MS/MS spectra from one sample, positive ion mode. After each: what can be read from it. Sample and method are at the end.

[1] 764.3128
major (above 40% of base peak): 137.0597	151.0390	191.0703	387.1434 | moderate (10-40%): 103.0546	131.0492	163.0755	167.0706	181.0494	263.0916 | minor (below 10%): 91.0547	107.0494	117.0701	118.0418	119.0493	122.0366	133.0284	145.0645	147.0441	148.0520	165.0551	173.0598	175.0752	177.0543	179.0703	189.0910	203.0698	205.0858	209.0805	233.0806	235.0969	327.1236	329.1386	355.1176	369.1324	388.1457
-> C37H50NO16+; most likely C37H46O16 as [M+NH4]+. No structure assigned. Class: Lignan glycosides. Estimated probability 0.97. Collision energy 27.5.
Peaks:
m/z 103.0546 C8H7+
m/z 107.0494 C7H7O+
m/z 119.0493 C8H7O+
m/z 131.0492 C9H7O+
m/z 133.0284 C8H5O2+
m/z 137.0597 C8H9O2+
m/z 145.0645 C10H9O+
m/z 147.0441 C9H7O2+
m/z 151.0390 C8H7O3+
m/z 163.0755 C10H11O2+
m/z 167.0706 C9H11O3+
m/z 175.0752 C11H11O2+
m/z 179.0703 C10H11O3+
m/z 181.0494 C9H9O4+
m/z 191.0703 C11H11O3+
m/z 203.0698 C12H11O3+
m/z 233.0806 C13H13O4+
m/z 235.0969 C13H15O4+
m/z 263.0916 C14H15O5+
m/z 327.1236 C19H19O5+
m/z 355.1176 C20H19O6+
m/z 387.1434 C21H23O7+

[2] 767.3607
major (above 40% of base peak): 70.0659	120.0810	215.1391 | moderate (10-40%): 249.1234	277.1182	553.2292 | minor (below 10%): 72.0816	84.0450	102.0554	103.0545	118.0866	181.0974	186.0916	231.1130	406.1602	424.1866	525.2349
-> C38H51N6O11+; most likely C38H50N6O11 as [M+H]+. No structure assigned. Class: Carboxylic acids and derivatives. Estimated probability 0.98. Collision energy 27.5.
Peaks:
m/z 70.0659 C4H8N+
m/z 84.0450 C4H6NO+
m/z 102.0554 C4H8NO2+
m/z 120.0810 C8H10N+
m/z 186.0916 C12H12NO+
m/z 215.1391 C10H19N2O3+
m/z 249.1234 C13H17N2O3+
m/z 277.1182 C14H17N2O4+
m/z 424.1866 C23H26N3O5+
m/z 553.2292 C28H33N4O8+
Possible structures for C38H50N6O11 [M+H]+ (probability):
CC(C)C(NC(=O)C1CCCN1C(=O)C(CCC(=O)O)NC(=O)C(Cc1ccccc1)NC(=O)C(CCC(=O)O)NC(=O)C(N)Cc1ccccc1)C(=O)O (in silico) (18%)
other (82%)

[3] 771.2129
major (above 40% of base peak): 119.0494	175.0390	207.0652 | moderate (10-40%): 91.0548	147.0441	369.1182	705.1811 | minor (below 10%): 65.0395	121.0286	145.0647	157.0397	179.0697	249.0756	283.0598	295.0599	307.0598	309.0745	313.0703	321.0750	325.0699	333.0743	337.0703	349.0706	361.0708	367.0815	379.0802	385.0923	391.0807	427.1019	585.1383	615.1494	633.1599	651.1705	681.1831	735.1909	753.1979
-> The ion is C37H39O18+. Class: Flavonoids. Estimated probability 0.99. Collision energy 27.5.
Peaks:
m/z 91.0548 C7H7+
m/z 119.0494 C8H7O+
m/z 121.0286 C7H5O2+
m/z 147.0441 C9H7O2+
m/z 175.0390 C10H7O3+
m/z 207.0652 C11H11O4+
m/z 283.0598 C16H11O5+
m/z 295.0599 C17H11O5+
m/z 307.0598 C18H11O5+
m/z 313.0703 C17H13O6+
m/z 337.0703 C19H13O6+
m/z 349.0706 C20H13O6+
m/z 367.0815 C20H15O7+
m/z 369.1182 C17H21O9+
m/z 391.0807 C22H15O7+
m/z 651.1705 C33H31O14+
m/z 681.1831 C34H33O15+ (C3H6O3 lost)
m/z 705.1811 C36H33O15+ (CH6O3 lost)
m/z 735.1909 C37H35O16+ (2 H2O lost)

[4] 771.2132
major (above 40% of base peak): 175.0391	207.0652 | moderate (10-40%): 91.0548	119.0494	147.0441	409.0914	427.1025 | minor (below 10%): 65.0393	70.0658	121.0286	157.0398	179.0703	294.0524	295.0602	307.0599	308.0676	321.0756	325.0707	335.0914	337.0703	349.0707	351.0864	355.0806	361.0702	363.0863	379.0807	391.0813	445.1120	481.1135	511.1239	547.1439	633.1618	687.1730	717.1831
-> The ion is C37H39O18+. Estimated probability 0.99. Collision energy 27.5.
Peaks:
m/z 91.0548 C7H7+
m/z 119.0494 C8H7O+
m/z 121.0286 C7H5O2+
m/z 147.0441 C9H7O2+
m/z 175.0391 C10H7O3+
m/z 207.0652 C11H11O4+
m/z 295.0602 C17H11O5+
m/z 307.0599 C18H11O5+
m/z 321.0756 C19H13O5+
m/z 325.0707 C18H13O6+
m/z 337.0703 C19H13O6+
m/z 349.0707 C20H13O6+
m/z 363.0863 C21H15O6+
m/z 379.0807 C21H15O7+
m/z 391.0813 C22H15O7+
m/z 409.0914 C22H17O8+
m/z 427.1025 C22H19O9+
m/z 511.1239 C26H23O11+
m/z 633.1618 C33H29O13+
m/z 687.1730 C36H31O14+ (CH8O4 lost)

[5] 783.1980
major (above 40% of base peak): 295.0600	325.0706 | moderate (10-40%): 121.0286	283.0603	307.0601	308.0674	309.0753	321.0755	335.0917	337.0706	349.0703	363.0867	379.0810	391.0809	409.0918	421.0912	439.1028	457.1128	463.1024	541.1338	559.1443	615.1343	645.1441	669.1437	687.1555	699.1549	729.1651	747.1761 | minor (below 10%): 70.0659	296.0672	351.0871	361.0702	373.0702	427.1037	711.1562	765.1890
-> C34H39O21+; most likely C34H38O21 as [M+H]+. No structure assigned. Class: Flavonoids. Estimated probability 0.94. Collision energy 27.5.
Peaks:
m/z 121.0286 C7H5O2+
m/z 283.0603 C16H11O5+
m/z 295.0600 C17H11O5+
m/z 307.0601 C18H11O5+
m/z 308.0674 C18H12O5+•
m/z 309.0753 C18H13O5+
m/z 321.0755 C19H13O5+
m/z 325.0706 C18H13O6+
m/z 335.0917 C20H15O5+
m/z 337.0706 C19H13O6+
m/z 349.0703 C20H13O6+
m/z 351.0871 C20H15O6+
m/z 361.0702 C21H13O6+
m/z 363.0867 C21H15O6+
m/z 373.0702 C22H13O6+
m/z 379.0810 C21H15O7+
m/z 391.0809 C22H15O7+
m/z 409.0918 C22H17O8+
m/z 421.0912 C23H17O8+
m/z 427.1037 C22H19O9+
m/z 439.1028 C23H19O9+
m/z 457.1128 C23H21O10+
m/z 463.1024 C25H19O9+
m/z 541.1338 C27H25O12+
m/z 559.1443 C27H27O13+
m/z 615.1343 C29H27O15+
m/z 645.1441 C30H29O16+
m/z 669.1437 C32H29O16+
m/z 687.1555 C32H31O17+ (C2H8O4 lost)
m/z 699.1549 C33H31O17+ (CH8O4 lost)
m/z 711.1562 C34H31O17+ (H8O4 lost)
m/z 729.1651 C34H33O18+ (3 H2O lost)
m/z 747.1761 C34H35O19+ (2 H2O lost)
m/z 765.1890 C34H37O20+ (H2O lost)

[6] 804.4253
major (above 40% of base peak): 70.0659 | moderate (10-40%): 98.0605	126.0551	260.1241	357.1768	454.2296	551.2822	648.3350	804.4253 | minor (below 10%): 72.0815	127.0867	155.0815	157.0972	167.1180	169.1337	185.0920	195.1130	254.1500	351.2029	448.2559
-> C37H58N9O11+; most likely C37H57N9O11 as [M+H]+. No structure assigned. Class: Polypeptides. Estimated probability 0.98. Collision energy 27.5.
Peaks:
m/z 70.0659 C4H8N+
m/z 72.0815 C4H10N+
m/z 98.0605 C5H8NO+
m/z 126.0551 C6H8NO2+
m/z 127.0867 C6H11N2O+
m/z 155.0815 C7H11N2O2+
m/z 167.1180 C9H15N2O+
m/z 195.1130 C10H15N2O2+
m/z 260.1241 C10H18N3O5+
m/z 551.2822 C25H39N6O8+
m/z 648.3350 C30H46N7O9+
m/z 804.4253 C37H58N9O11+ precursor

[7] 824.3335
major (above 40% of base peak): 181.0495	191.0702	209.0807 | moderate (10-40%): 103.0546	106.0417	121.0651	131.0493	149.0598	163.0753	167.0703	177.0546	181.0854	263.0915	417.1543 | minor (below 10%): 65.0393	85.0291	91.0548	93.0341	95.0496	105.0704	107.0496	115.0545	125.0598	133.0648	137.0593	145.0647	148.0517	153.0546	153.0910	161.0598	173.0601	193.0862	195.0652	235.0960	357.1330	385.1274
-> C39H54NO18+; most likely C39H50O18 as [M+NH4]+. No structure assigned. Class: Lignan glycosides. Estimated probability 0.99. Collision energy 27.5.
Peaks:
m/z 85.0291 C4H5O2+
m/z 91.0548 C7H7+
m/z 93.0341 C6H5O+
m/z 95.0496 C6H7O+
m/z 103.0546 C8H7+
m/z 106.0417 C7H6O+•
m/z 107.0496 C7H7O+
m/z 121.0651 C8H9O+
m/z 125.0598 C7H9O2+
m/z 131.0493 C9H7O+
m/z 133.0648 C9H9O+
m/z 149.0598 C9H9O2+
m/z 153.0546 C8H9O3+
m/z 153.0910 C9H13O2+
m/z 161.0598 C10H9O2+
m/z 163.0753 C10H11O2+
m/z 167.0703 C9H11O3+
m/z 177.0546 C10H9O3+
m/z 181.0495 C9H9O4+
m/z 181.0854 C10H13O3+
m/z 191.0702 C11H11O3+
m/z 209.0807 C11H13O4+
m/z 263.0915 C14H15O5+
m/z 385.1274 C21H21O7+
m/z 417.1543 C22H25O8+

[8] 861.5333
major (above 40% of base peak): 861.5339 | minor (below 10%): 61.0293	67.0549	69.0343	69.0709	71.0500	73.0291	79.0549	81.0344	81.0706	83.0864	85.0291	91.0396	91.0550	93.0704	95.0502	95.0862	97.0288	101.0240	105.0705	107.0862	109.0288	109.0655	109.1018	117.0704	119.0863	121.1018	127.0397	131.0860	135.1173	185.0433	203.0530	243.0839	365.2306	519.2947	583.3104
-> C46H78NaO13+; most likely C46H78O13 as [M+Na]+. No structure assigned. Estimated probability 0.93. Collision energy 27.5.
Peaks:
m/z 61.0293 C2H5O2+
m/z 67.0549 C5H7+
m/z 69.0343 C4H5O+
m/z 69.0709 C5H9+
m/z 71.0500 C4H7O+
m/z 73.0291 C3H5O2+
m/z 79.0549 C6H7+
m/z 81.0344 C5H5O+
m/z 81.0706 C6H9+
m/z 83.0864 C6H11+
m/z 85.0291 C4H5O2+
m/z 91.0396 C3H7O3+
m/z 91.0550 C7H7+
m/z 93.0704 C7H9+
m/z 95.0502 C6H7O+
m/z 95.0862 C7H11+
m/z 97.0288 C5H5O2+
m/z 101.0240 C4H5O3+
m/z 105.0705 C8H9+
m/z 107.0862 C8H11+
m/z 109.0288 C6H5O2+
m/z 109.0655 C7H9O+
m/z 109.1018 C8H13+
m/z 117.0704 C9H9+
m/z 119.0863 C9H11+
m/z 121.1018 C9H13+
m/z 127.0397 C6H7O3+
m/z 131.0860 C10H11+
m/z 135.1173 C10H15+
m/z 185.0433 C6H10NaO5+
m/z 203.0530 C6H12NaO6+
m/z 243.0839 C9H16NaO6+
m/z 365.2306 C19H34NaO5+
m/z 861.5339 C46H78NaO13+ precursor

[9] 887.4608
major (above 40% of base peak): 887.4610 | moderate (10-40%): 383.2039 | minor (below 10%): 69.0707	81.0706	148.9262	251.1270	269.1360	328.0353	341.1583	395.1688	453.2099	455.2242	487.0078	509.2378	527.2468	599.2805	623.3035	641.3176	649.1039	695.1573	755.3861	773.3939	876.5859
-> The ion is C42H72NaO18+. Class: Peptidomimetics. Estimated probability 0.98. Collision energy 27.5.
Peaks:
m/z 69.0707 C5H9+
m/z 81.0706 C6H9+
m/z 269.1360 C12H22NaO5+
m/z 341.1583 C15H26NaO7+
m/z 383.2039 C18H32NaO7+
m/z 395.1688 C18H28NaO8+
m/z 453.2099 C21H34NaO9+
m/z 455.2242 C21H36NaO9+
m/z 527.2468 C24H40NaO11+
m/z 623.3035 C30H48NaO12+
m/z 641.3176 C32H49O13+
m/z 887.4610 C42H72NaO18+ precursor

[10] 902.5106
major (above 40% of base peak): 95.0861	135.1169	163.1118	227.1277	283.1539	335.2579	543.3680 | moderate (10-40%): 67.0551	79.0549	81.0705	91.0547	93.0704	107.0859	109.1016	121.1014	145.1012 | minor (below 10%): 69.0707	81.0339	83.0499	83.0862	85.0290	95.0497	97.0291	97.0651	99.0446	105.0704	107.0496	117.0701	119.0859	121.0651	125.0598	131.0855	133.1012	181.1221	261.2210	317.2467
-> C45H76NO17+; most likely C45H72O17 as [M+NH4]+. No structure assigned. Estimated probability 0.93. Collision energy 27.5.
Peaks:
m/z 67.0551 C5H7+
m/z 69.0707 C5H9+
m/z 79.0549 C6H7+
m/z 81.0705 C6H9+
m/z 83.0862 C6H11+
m/z 91.0547 C7H7+
m/z 93.0704 C7H9+
m/z 95.0497 C6H7O+
m/z 95.0861 C7H11+
m/z 97.0291 C5H5O2+
m/z 105.0704 C8H9+
m/z 107.0496 C7H7O+
m/z 107.0859 C8H11+
m/z 109.1016 C8H13+
m/z 117.0701 C9H9+
m/z 119.0859 C9H11+
m/z 121.0651 C8H9O+
m/z 121.1014 C9H13+
m/z 133.1012 C10H13+
m/z 135.1169 C10H15+
m/z 145.1012 C11H13+
m/z 163.1118 C11H15O+
m/z 181.1221 C11H17O2+
m/z 227.1277 C12H19O4+
m/z 261.2210 C18H29O+
m/z 283.1539 C15H23O5+
m/z 335.2579 C21H35O3+
m/z 543.3680 C33H51O6+

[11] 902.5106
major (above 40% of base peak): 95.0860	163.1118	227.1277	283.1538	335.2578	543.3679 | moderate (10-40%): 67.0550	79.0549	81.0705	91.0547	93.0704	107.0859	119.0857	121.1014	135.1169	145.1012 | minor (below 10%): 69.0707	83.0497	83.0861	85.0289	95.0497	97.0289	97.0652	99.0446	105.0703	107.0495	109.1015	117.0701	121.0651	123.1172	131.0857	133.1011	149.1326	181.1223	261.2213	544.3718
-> C45H76NO17+; most likely C45H72O17 as [M+NH4]+. No structure assigned. Estimated probability 0.93. Collision energy 27.5.
Peaks:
m/z 67.0550 C5H7+
m/z 69.0707 C5H9+
m/z 79.0549 C6H7+
m/z 81.0705 C6H9+
m/z 83.0861 C6H11+
m/z 91.0547 C7H7+
m/z 93.0704 C7H9+
m/z 95.0497 C6H7O+
m/z 95.0860 C7H11+
m/z 105.0703 C8H9+
m/z 107.0495 C7H7O+
m/z 107.0859 C8H11+
m/z 109.1015 C8H13+
m/z 117.0701 C9H9+
m/z 119.0857 C9H11+
m/z 121.1014 C9H13+
m/z 133.1011 C10H13+
m/z 135.1169 C10H15+
m/z 145.1012 C11H13+
m/z 163.1118 C11H15O+
m/z 181.1223 C11H17O2+
m/z 227.1277 C12H19O4+
m/z 261.2213 C18H29O+
m/z 283.1538 C15H23O5+
m/z 335.2578 C21H35O3+
m/z 543.3679 C33H51O6+

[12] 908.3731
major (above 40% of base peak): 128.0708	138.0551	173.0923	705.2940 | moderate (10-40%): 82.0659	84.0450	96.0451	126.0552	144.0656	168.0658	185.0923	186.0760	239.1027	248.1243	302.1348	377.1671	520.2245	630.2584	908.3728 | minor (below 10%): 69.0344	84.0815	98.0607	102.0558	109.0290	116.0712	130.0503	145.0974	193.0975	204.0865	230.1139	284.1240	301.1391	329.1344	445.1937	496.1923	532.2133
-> C36H58N7O20+; most likely C36H57N7O20 as [M+H]+. No structure assigned. Class: Carboxylic acids and derivatives. Estimated probability 0.95. Collision energy 27.5.
Peaks:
m/z 82.0659 C5H8N+
m/z 84.0450 C4H6NO+
m/z 84.0815 C5H10N+
m/z 96.0451 C5H6NO+
m/z 98.0607 C5H8NO+
m/z 109.0290 C6H5O2+
m/z 116.0712 C5H10NO2+
m/z 126.0552 C6H8NO2+
m/z 128.0708 C6H10NO2+
m/z 138.0551 C7H8NO2+
m/z 144.0656 C6H10NO3+
m/z 145.0974 C6H13N2O2+
m/z 168.0658 C8H10NO3+
m/z 173.0923 C7H13N2O3+
m/z 185.0923 C8H13N2O3+
m/z 186.0760 C8H12NO4+
m/z 204.0865 C8H14NO5+
m/z 230.1139 C9H16N3O4+
m/z 239.1027 C11H15N2O4+
m/z 248.1243 C9H18N3O5+
m/z 301.1391 C13H21N2O6+
m/z 302.1348 C12H20N3O6+
m/z 329.1344 C14H21N2O7+
m/z 705.2940 C28H45N6O15+
m/z 908.3728 C36H58N7O20+ precursor

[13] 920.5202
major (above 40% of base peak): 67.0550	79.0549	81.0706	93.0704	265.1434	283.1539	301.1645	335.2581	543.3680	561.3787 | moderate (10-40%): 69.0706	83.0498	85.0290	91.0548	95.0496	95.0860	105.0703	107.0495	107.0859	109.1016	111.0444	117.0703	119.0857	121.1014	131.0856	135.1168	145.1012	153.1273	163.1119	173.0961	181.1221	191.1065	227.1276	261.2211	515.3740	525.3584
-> C45H78NO18+; most likely C45H74O18 as [M+NH4]+. No structure assigned. Estimated probability 0.92. Collision energy 27.5.
Peaks:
m/z 67.0550 C5H7+
m/z 69.0706 C5H9+
m/z 79.0549 C6H7+
m/z 81.0706 C6H9+
m/z 83.0498 C5H7O+
m/z 85.0290 C4H5O2+
m/z 91.0548 C7H7+
m/z 93.0704 C7H9+
m/z 95.0496 C6H7O+
m/z 95.0860 C7H11+
m/z 105.0703 C8H9+
m/z 107.0495 C7H7O+
m/z 107.0859 C8H11+
m/z 109.1016 C8H13+
m/z 111.0444 C6H7O2+
m/z 117.0703 C9H9+
m/z 119.0857 C9H11+
m/z 121.1014 C9H13+
m/z 131.0856 C10H11+
m/z 135.1168 C10H15+
m/z 145.1012 C11H13+
m/z 153.1273 C10H17O+
m/z 163.1119 C11H15O+
m/z 173.0961 C12H13O+
m/z 181.1221 C11H17O2+
m/z 191.1065 C12H15O2+
m/z 227.1276 C12H19O4+
m/z 261.2211 C18H29O+
m/z 265.1434 C15H21O4+
m/z 283.1539 C15H23O5+
m/z 301.1645 C15H25O6+
m/z 335.2581 C21H35O3+
m/z 515.3740 C32H51O5+
m/z 543.3680 C33H51O6+
m/z 561.3787 C33H53O7+

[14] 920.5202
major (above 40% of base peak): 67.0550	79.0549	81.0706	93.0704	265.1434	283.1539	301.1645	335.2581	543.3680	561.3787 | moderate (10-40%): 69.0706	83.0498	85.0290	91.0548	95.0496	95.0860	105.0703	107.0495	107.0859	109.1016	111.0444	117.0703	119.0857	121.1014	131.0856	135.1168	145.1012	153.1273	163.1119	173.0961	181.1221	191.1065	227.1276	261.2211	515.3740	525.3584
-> C45H78NO18+; most likely C45H74O18 as [M+NH4]+. No structure assigned. Estimated probability 0.92. Collision energy 27.5.
Peaks:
m/z 67.0550 C5H7+
m/z 69.0706 C5H9+
m/z 79.0549 C6H7+
m/z 81.0706 C6H9+
m/z 83.0498 C5H7O+
m/z 85.0290 C4H5O2+
m/z 91.0548 C7H7+
m/z 93.0704 C7H9+
m/z 95.0496 C6H7O+
m/z 95.0860 C7H11+
m/z 105.0703 C8H9+
m/z 107.0495 C7H7O+
m/z 107.0859 C8H11+
m/z 109.1016 C8H13+
m/z 111.0444 C6H7O2+
m/z 117.0703 C9H9+
m/z 119.0857 C9H11+
m/z 121.1014 C9H13+
m/z 131.0856 C10H11+
m/z 135.1168 C10H15+
m/z 145.1012 C11H13+
m/z 153.1273 C10H17O+
m/z 163.1119 C11H15O+
m/z 173.0961 C12H13O+
m/z 181.1221 C11H17O2+
m/z 191.1065 C12H15O2+
m/z 227.1276 C12H19O4+
m/z 261.2211 C18H29O+
m/z 265.1434 C15H21O4+
m/z 283.1539 C15H23O5+
m/z 301.1645 C15H25O6+
m/z 335.2581 C21H35O3+
m/z 515.3740 C32H51O5+
m/z 543.3680 C33H51O6+
m/z 561.3787 C33H53O7+

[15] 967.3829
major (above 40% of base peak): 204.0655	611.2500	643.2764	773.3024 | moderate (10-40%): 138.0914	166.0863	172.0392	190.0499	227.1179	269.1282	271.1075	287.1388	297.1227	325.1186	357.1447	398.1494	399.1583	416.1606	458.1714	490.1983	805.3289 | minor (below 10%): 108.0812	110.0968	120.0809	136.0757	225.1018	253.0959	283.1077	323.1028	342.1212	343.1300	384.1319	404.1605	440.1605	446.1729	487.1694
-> C47H59N4O18+; most likely C47H58N4O18 as [M+H]+. No structure assigned. Class: Tetrapyrroles and derivatives. Estimated probability 0.99. Collision energy 27.5.
Peaks:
m/z 108.0812 C7H10N+
m/z 110.0968 C7H12N+
m/z 120.0809 C8H10N+
m/z 136.0757 C8H10NO+
m/z 138.0914 C8H12NO+
m/z 166.0863 C9H12NO2+
m/z 172.0392 C10H6NO2+
m/z 190.0499 C10H8NO3+
m/z 204.0655 C11H10NO3+
m/z 225.1018 C14H13N2O+
m/z 227.1179 C14H15N2O+
m/z 269.1282 C16H17N2O2+
m/z 271.1075 C15H15N2O3+
m/z 283.1077 C16H15N2O3+
m/z 287.1388 C16H19N2O3+
m/z 297.1227 C17H17N2O3+
m/z 323.1028 C18H15N2O4+
m/z 325.1186 C18H17N2O4+
m/z 343.1300 C18H19N2O5+
m/z 357.1447 C19H21N2O5+
m/z 398.1494 C24H20N3O3+
m/z 404.1605 C23H22N3O4+
m/z 416.1606 C24H22N3O4+
m/z 458.1714 C26H24N3O5+
m/z 490.1983 C27H28N3O6+

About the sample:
Study organism: Pinellia ternata
Instrument: Q Exactive
Data set: Reference metabolome of Pinellia ternata, several tissues, redundant spectra removed
